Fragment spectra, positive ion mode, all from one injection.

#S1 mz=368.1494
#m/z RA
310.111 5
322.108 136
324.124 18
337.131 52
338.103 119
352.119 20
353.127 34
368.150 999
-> Fragments: 352.119 C20H18NO5+, 338.103 C19H16NO5+, 324.124 C19H18NO4+, 322.108 C19H16NO4+. The ion is C21H22NO5+.

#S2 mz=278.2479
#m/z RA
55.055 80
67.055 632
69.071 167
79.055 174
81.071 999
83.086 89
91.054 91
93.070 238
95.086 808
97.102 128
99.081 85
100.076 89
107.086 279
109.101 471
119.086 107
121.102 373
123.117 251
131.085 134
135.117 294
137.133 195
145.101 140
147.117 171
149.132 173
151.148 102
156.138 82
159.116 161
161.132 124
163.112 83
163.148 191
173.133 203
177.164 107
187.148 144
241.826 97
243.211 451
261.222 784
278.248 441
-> Fragment formulas: 261.222 C18H29O+, 243.211 C18H27+, 109.101 C8H13+, 95.086 C7H11+, 81.071 C6H9+, 67.055 C5H7+. The ion is C18H32NO+.

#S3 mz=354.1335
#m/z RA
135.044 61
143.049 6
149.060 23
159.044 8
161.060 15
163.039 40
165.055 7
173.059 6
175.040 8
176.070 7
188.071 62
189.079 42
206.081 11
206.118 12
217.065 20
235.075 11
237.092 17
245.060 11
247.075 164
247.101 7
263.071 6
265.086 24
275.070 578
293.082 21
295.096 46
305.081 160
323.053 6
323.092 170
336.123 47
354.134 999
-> [M+H]+, C20H19NO5, CN1Cc2c(ccc3c2OCO3)C2C(O)Cc3cc4c(cc3C21)OCO4, Chelidonine [level 2]. Belongs to Alkaloids and derivatives > Benzophenanthridine alkaloids. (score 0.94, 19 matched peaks).

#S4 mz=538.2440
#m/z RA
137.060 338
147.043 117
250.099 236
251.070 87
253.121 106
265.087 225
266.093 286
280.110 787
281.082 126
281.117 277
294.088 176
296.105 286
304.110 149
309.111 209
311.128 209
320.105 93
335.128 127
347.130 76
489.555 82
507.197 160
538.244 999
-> Unknown.

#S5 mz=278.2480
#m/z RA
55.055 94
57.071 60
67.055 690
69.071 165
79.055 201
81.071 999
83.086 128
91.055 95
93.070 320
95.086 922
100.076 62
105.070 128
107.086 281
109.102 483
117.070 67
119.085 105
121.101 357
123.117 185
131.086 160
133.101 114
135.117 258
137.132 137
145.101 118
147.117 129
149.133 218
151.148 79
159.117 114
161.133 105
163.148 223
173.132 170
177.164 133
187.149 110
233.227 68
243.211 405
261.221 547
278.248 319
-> The ion is C18H32NO+. Likely class: Fatty Acyls.

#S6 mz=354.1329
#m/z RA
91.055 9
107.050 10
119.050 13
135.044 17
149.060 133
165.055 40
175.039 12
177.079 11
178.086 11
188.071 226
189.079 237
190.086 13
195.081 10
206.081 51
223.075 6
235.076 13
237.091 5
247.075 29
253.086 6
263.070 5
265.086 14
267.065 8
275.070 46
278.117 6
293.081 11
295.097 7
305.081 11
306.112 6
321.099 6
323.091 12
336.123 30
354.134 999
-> Protopine, C20H19NO5, [M+H]+, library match (level 2). SMILES CN1CCc2cc3c(cc2C(=O)Cc2ccc4c(c2C1)OCO4)OCO3. (Alkaloids and derivatives / Protopine alkaloids). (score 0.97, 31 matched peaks).

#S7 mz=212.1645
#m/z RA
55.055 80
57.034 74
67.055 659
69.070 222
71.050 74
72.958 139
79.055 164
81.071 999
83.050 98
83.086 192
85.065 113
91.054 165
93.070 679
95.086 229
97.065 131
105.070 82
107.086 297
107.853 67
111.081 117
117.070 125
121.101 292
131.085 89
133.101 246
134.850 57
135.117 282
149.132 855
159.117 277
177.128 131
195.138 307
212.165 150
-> Fragments: 149.132 C11H17+, 81.071 C6H9+. The ion is C12H22NO2+.

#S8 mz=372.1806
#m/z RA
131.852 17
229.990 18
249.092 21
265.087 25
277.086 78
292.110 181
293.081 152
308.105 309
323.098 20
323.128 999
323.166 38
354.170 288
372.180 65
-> Ion C21H26NO5+, likely [M+H]+ of C21H25NO5; structure open. Likely class: Aporphines.
Structure candidates for C21H25NO5 [M+H]+, most likely first: COc1cc2c(cc1OC)-c1c(OC)c(OC)cc3c1C(C2)N(C)CC3O, p=0.06; COc1ccc2c(c1OC)-c1c(OC)c(OC)cc3c1C(C2)N(C)CC3O (in silico), p=0.04; none of these, p=0.90
